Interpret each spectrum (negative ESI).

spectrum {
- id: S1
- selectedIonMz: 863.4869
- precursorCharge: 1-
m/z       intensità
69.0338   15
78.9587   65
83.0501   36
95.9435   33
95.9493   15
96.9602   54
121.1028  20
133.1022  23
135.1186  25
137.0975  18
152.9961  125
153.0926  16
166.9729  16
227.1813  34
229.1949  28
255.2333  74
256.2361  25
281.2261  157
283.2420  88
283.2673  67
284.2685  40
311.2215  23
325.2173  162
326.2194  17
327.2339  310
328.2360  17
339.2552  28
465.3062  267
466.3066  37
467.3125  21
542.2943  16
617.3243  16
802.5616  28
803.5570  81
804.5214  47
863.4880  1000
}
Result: The ion is C43H77O13P2-. This ion alone may not settle the call. Elutes at 430 s. CE 28.
Peak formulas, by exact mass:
863.4880 = C43H77O13P2- precursor
617.3243 = C27H55O11P2-
339.2552 = C20H35O4-
327.2339 = C22H31O2-
325.2173 = C22H29O2-
281.2261 = C14H34O3P-
255.2333 = C16H31O2-
227.1813 = C17H23-
153.0926 = C9H13O2-
152.9961 = C3H6O5P-
137.0975 = C9H13O-
135.1186 = C10H15-
133.1022 = C10H13-
121.1028 = C9H13-
83.0501 = C5H7O-
78.9587 = O3P-
69.0338 = C4H5O-

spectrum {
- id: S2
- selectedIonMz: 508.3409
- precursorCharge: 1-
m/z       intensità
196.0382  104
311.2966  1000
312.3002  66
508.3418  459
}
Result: lysophosphatidylethanolamine; LPE 20:0; C25H52NO7P; [M-H]-. Elutes at 429 s. CE 28.
Peak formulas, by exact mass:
508.3418 = C25H51NO7P- precursor
311.2966 = C20H39O2-
196.0382 = C5H11NO5P-

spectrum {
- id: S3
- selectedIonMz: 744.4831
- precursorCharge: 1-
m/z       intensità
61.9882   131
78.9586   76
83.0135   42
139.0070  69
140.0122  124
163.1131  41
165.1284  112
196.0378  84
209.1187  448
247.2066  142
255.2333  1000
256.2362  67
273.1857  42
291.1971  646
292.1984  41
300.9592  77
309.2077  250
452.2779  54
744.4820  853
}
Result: Formula only (level 4): ion C39H71NO10P-; adduct uncertain. Elutes at 430 s. CE 28.
Peak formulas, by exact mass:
744.4820 = C39H71NO10P- precursor
452.2779 = C21H43NO7P-
309.2077 = C18H29O4-
291.1971 = C18H27O3-
273.1857 = C18H25O2-
255.2333 = C16H31O2-
247.2066 = C17H27O-
209.1187 = C12H17O3-
196.0378 = C5H11NO5P-
165.1284 = C11H17O-
163.1131 = C11H15O-
140.0122 = C2H7NO4P-
83.0135 = C4H3O2-
78.9586 = O3P-

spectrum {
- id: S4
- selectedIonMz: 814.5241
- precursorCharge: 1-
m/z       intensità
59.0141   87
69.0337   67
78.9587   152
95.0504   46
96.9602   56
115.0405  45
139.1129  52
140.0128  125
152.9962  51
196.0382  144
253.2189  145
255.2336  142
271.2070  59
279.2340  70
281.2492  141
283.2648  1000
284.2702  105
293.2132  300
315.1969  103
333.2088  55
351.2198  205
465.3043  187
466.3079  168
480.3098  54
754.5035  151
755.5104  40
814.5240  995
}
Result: The ion is C43H77NO11P-. Elutes at 429 s. CE 28.
Peak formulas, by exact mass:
814.5240 = C43H77NO11P- precursor
754.5035 = C41H73NO9P- (C2H4O2 lost)
480.3098 = C23H47NO7P-
333.2088 = C20H29O4-
315.1969 = C20H27O3-
293.2132 = C18H29O3-
283.2648 = C18H35O2-
281.2492 = C18H33O2-
279.2340 = C18H31O2-
271.2070 = C19H27O-
255.2336 = C16H31O2-
196.0382 = C5H11NO5P-
152.9962 = C3H6O5P-
140.0128 = C2H7NO4P-
139.1129 = C9H15O-
115.0405 = C5H7O3-
95.0504 = C6H7O-
78.9587 = O3P-
69.0337 = C4H5O-
59.0141 = C2H3O2-

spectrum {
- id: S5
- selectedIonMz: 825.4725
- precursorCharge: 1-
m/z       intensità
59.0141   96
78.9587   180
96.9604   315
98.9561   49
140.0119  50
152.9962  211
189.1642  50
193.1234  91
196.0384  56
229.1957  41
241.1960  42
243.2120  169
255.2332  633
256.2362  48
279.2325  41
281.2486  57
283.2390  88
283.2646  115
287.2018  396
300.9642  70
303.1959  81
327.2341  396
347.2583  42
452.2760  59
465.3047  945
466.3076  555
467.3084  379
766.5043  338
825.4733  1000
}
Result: Head-group and chain ions give phosphatidylglycerol (or its isomer BMP): PG 19:5_22:6, C47H71O10P, [M-H]-. Elutes at 427 s. CE 28.
Peak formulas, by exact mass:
825.4733 = C47H70O10P- precursor
327.2341 = C22H31O2-
303.1959 = C19H27O3-
287.2018 = C19H27O2-
283.2646 = C18H35O2-
281.2486 = C18H33O2-
279.2325 = C18H31O2-
255.2332 = C16H31O2-
243.2120 = C18H27-
241.1960 = C18H25-
229.1957 = C17H25-
193.1234 = C12H17O2-
189.1642 = C14H21-
152.9962 = C3H6O5P-
78.9587 = O3P-
59.0141 = C2H3O2-

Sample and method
Sample origin: Mus musculus
Mass spectrometer: Thermo Q Exactive HF hybrid Orbitrap
This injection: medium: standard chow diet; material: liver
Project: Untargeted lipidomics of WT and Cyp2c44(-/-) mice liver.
